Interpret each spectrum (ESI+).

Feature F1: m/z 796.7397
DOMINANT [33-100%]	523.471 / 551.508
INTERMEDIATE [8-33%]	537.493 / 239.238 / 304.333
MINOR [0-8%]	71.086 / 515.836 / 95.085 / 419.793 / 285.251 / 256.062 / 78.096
Lipid: TG 46:0 (C49H94O6, [M+NH4]+). Elutes at 505 s.
Peaks: 71.086 = C5H11+; 95.085 = C7H11+; 239.238 = C16H31O+; 523.471 = C33H63O4+

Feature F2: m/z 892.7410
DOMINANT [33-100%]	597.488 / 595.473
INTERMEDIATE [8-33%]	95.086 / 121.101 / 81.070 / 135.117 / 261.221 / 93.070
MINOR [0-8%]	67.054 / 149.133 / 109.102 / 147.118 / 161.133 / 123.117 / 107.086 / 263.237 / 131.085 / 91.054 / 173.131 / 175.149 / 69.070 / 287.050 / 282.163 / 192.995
triacylglycerol; TG 54:8; C57H94O6; [M+NH4]+. Elutes at 481 s.
Peaks: 67.054 = C5H7+; 81.070 = C6H9+; 93.070 = C7H9+; 95.086 = C7H11+; 107.086 = C8H11+; 109.102 = C8H13+; 121.101 = C9H13+; 123.117 = C9H15+; 131.085 = C10H11+; 135.117 = C10H15+; 147.118 = C11H15+; 149.133 = C11H17+; 161.133 = C12H17+; 261.221 = C18H29O+; 263.237 = C18H31O+; 595.473 = C39H63O4+; 597.488 = C39H65O4+

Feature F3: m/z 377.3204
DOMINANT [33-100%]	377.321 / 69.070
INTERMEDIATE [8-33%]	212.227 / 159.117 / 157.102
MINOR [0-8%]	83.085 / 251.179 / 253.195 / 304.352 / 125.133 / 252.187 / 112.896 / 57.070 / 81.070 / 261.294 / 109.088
Ion formula C28H41+; adduct and structure open. Class: Steroids and steroid derivatives. Confidence 1.00. Elutes at 509 s.
Peaks: 57.070 = C4H9+; 69.070 = C5H9+; 81.070 = C6H9+; 83.085 = C6H11+; 125.133 = C9H17+; 157.102 = C12H13+; 159.117 = C12H15+; 251.179 = C19H23+; 252.187 = C19H24+•; 253.195 = C19H25+; 377.321 = C28H41+ (precursor)

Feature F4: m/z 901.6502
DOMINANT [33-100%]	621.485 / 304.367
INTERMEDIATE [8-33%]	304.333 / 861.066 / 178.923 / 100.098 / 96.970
No confident match or formula. Elutes at 495 s.

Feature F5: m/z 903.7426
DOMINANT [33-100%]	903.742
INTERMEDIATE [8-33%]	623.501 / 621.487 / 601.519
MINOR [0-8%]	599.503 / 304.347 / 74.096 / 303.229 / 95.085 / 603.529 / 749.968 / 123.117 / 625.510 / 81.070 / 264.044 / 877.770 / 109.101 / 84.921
Ion C57H100NaO6+, likely [M+Na]+ of C57H100O6; structure open. Confidence 0.93. Elutes at 496 s.
Peaks: 95.085 = C7H11+; 303.229 = C18H32NaO2+; 903.742 = C57H100NaO6+ (precursor)

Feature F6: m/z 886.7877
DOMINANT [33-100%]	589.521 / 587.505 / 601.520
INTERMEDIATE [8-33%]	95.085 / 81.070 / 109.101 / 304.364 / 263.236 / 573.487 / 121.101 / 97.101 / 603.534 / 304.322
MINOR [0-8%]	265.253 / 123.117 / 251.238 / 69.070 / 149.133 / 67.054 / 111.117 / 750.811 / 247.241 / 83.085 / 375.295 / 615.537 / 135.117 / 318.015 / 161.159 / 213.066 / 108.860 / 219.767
Lipid: TG 53:4 (C56H100O6, [M+NH4]+). Elutes at 498 s.
Peaks: 67.054 = C5H7+; 69.070 = C5H9+; 81.070 = C6H9+; 83.085 = C6H11+; 95.085 = C7H11+; 97.101 = C7H13+; 109.101 = C8H13+; 111.117 = C8H15+; 121.101 = C9H13+; 123.117 = C9H15+; 135.117 = C10H15+; 149.133 = C11H17+; 247.241 = C18H31+; 251.238 = C17H31O+; 265.253 = C18H33O+; 573.487 = C37H65O4+; 587.505 = C38H67O4+; 589.521 = C38H69O4+; 601.520 = C39H69O4+; 603.534 = C39H71O4+; 615.537 = C40H71O4+

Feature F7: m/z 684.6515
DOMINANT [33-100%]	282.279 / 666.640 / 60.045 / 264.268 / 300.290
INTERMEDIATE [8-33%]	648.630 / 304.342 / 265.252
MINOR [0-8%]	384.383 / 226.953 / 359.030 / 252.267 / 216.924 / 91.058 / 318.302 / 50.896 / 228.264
Ion formula C42H86NO5+; adduct and structure open. Confidence 1.00. Elutes at 472 s.
Peaks: 60.045 = C2H6NO+; 264.268 = C18H34N+; 265.252 = C18H33O+; 282.279 = C18H36NO+; 300.290 = C18H38NO2+; 318.302 = C18H40NO3+; 384.383 = C24H50NO2+; 648.630 = C42H82NO3+ loss of 2 H2O; 666.640 = C42H84NO4+ loss of H2O

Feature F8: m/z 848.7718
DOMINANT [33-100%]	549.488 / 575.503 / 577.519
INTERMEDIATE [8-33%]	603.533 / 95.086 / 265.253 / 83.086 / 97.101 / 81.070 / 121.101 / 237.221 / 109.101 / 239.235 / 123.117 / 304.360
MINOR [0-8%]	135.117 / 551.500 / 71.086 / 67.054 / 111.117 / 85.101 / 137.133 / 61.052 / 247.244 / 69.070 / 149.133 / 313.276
triacylglycerol; TG 50:2; C53H98O6; [M+NH4]+. Elutes at 502 s.
Peaks: 81.070 = C6H9+; 83.086 = C6H11+; 95.086 = C7H11+; 97.101 = C7H13+; 109.101 = C8H13+; 121.101 = C9H13+; 123.117 = C9H15+; 135.117 = C10H15+; 237.221 = C16H29O+; 265.253 = C18H33O+; 549.488 = C35H65O4+; 575.503 = C37H67O4+; 577.519 = C37H69O4+; 603.533 = C39H71O4+

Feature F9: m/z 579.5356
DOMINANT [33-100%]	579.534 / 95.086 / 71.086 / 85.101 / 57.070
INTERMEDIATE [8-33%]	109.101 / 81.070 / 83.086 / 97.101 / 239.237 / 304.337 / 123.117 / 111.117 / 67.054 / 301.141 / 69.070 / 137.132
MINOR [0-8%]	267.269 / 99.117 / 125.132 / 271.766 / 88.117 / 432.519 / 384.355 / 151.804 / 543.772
Ion formula C37H71O4+; adduct and structure open. Class: Glycerolipids. Confidence 1.00. Elutes at 472 s.
Peaks: 57.070 = C4H9+; 67.054 = C5H7+; 69.070 = C5H9+; 71.086 = C5H11+; 81.070 = C6H9+; 83.086 = C6H11+; 85.101 = C6H13+; 95.086 = C7H11+; 97.101 = C7H13+; 99.117 = C7H15+; 109.101 = C8H13+; 111.117 = C8H15+; 123.117 = C9H15+; 125.132 = C9H17+; 137.132 = C10H17+; 239.237 = C16H31O+; 267.269 = C18H35O+; 579.534 = C37H71O4+ (precursor)

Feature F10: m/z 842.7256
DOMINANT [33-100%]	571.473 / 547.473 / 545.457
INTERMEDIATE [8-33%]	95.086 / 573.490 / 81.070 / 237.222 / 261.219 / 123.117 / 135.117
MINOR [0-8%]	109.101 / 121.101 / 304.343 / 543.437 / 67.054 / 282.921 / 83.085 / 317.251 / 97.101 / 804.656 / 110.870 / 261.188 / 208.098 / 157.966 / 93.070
Level 3: TG 50:5 | C53H92O6 | [M+NH4]+. Elutes at 485 s.
Peaks: 67.054 = C5H7+; 81.070 = C6H9+; 83.085 = C6H11+; 95.086 = C7H11+; 97.101 = C7H13+; 109.101 = C8H13+; 121.101 = C9H13+; 123.117 = C9H15+; 135.117 = C10H15+; 237.222 = C16H29O+; 545.457 = C35H61O4+; 547.473 = C35H63O4+; 571.473 = C37H63O4+; 573.490 = C37H65O4+

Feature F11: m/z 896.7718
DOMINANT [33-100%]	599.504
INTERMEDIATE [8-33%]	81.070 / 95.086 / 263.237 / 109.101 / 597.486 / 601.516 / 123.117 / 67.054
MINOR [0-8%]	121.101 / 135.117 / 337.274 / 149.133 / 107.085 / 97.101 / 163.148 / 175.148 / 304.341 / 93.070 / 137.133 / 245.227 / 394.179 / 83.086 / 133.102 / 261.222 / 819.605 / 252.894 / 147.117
Level 3: TG 54:6 | C57H98O6 | [M+NH4]+. Sum composition; the individual chains are not resolved. Elutes at 489 s.
Peaks: 67.054 = C5H7+; 81.070 = C6H9+; 95.086 = C7H11+; 109.101 = C8H13+; 121.101 = C9H13+; 123.117 = C9H15+; 135.117 = C10H15+; 149.133 = C11H17+; 263.237 = C18H31O+; 337.274 = C21H37O3+; 597.486 = C39H65O4+; 599.504 = C39H67O4+

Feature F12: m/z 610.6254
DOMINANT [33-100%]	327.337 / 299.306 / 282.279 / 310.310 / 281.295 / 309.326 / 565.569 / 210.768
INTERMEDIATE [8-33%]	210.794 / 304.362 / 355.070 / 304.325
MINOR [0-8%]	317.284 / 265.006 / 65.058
Ion formula C38H80N3O2+; adduct and structure open. Another ion of the same compound would help confirm this. Confidence 0.95. Elutes at 470 s.
Peaks: 281.295 = C18H37N2+; 282.279 = C18H36NO+; 299.306 = C18H39N2O+; 309.326 = C20H41N2+; 310.310 = C20H40NO+; 317.284 = C22H37O+; 327.337 = C20H43N2O+; 565.569 = C36H73N2O2+ loss of C2H7N

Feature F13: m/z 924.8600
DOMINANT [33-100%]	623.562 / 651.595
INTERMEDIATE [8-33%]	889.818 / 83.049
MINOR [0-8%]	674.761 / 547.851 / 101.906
Not annotated. Elutes at 506 s.

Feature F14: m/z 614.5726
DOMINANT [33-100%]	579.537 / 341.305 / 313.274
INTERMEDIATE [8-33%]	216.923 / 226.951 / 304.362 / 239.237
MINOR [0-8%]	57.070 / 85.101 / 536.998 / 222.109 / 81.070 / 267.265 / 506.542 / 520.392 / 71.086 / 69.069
DG 16:0_18:0, C37H72O5, [M+NH4]+; diacylglycerol by its class-specific fragments. Elutes at 472 s.
Peaks: 57.070 = C4H9+; 69.069 = C5H9+; 71.086 = C5H11+; 81.070 = C6H9+; 85.101 = C6H13+; 239.237 = C16H31O+; 313.274 = C19H37O3+; 341.305 = C21H41O3+; 579.537 = C37H71O4+ loss of H2O + NH3

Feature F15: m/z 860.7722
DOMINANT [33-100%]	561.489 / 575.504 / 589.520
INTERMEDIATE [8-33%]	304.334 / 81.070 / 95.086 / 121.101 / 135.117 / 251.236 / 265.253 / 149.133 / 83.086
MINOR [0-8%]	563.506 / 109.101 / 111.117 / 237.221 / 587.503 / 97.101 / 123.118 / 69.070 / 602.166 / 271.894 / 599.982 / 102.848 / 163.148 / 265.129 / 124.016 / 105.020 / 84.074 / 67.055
[M+NH4]+ of TG 51:3, C54H98O6 (rule-based lipid annotation). Elutes at 498 s.
Peaks: 69.070 = C5H9+; 81.070 = C6H9+; 83.086 = C6H11+; 95.086 = C7H11+; 97.101 = C7H13+; 109.101 = C8H13+; 111.117 = C8H15+; 121.101 = C9H13+; 123.118 = C9H15+; 135.117 = C10H15+; 149.133 = C11H17+; 163.148 = C12H19+; 237.221 = C16H29O+; 265.253 = C18H33O+; 561.489 = C36H65O4+; 563.506 = C36H67O4+; 575.504 = C37H67O4+; 587.503 = C38H67O4+; 589.520 = C38H69O4+

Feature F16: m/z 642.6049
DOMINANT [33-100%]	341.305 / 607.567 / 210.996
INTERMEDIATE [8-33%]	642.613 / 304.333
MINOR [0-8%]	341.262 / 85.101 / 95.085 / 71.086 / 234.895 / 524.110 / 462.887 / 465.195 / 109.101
Fragments are those of a diacylglycerol. Mass fits DG 18:0_18:0, C39H76O5, as [M+NH4]+. Elutes at 478 s.
Peaks: 71.086 = C5H11+; 85.101 = C6H13+; 95.085 = C7H11+; 109.101 = C8H13+; 341.305 = C21H41O3+; 607.567 = C39H75O4+ loss of H2O + NH3

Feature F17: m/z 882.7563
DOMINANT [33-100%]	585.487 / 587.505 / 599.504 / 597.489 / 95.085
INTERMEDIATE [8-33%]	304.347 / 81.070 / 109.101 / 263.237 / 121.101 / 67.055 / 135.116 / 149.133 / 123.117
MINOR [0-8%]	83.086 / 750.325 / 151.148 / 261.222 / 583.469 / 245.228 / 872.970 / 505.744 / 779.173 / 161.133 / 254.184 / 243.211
Level 3: TG 53:6 | C56H96O6 | [M+NH4]+. Elutes at 488 s.
Peaks: 67.055 = C5H7+; 81.070 = C6H9+; 83.086 = C6H11+; 95.085 = C7H11+; 109.101 = C8H13+; 121.101 = C9H13+; 123.117 = C9H15+; 135.116 = C10H15+; 149.133 = C11H17+; 151.148 = C11H19+; 161.133 = C12H17+; 243.211 = C18H27+; 261.222 = C18H29O+; 263.237 = C18H31O+; 585.487 = C38H65O4+; 587.505 = C38H67O4+; 597.489 = C39H65O4+; 599.504 = C39H67O4+

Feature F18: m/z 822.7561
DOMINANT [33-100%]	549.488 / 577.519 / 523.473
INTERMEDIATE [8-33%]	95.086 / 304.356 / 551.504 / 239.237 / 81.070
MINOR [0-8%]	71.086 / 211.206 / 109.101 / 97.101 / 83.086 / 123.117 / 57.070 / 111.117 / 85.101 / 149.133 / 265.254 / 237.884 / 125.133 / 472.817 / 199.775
triacylglycerol; TG 48:1; C51H96O6; [M+NH4]+. Elutes at 503 s.
Peaks: 71.086 = C5H11+; 81.070 = C6H9+; 83.086 = C6H11+; 95.086 = C7H11+; 97.101 = C7H13+; 109.101 = C8H13+; 123.117 = C9H15+; 211.206 = C14H27O+; 239.237 = C16H31O+; 523.473 = C33H63O4+; 549.488 = C35H65O4+; 551.504 = C35H67O4+; 577.519 = C37H69O4+

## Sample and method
Sample origin: Komagataella phaffii
Mass spectrometer: Q Exactive HF
This injection: method: 2D HILIC-RP LC-MS/MS, positive mode, Q Exactive HF, data-dependent; material: yeast cells lipid extract
Dataset: Komagataella phaffii lipids 2D RP HILIC
Tags: yeast, RP, HILIC, lipids
Accession: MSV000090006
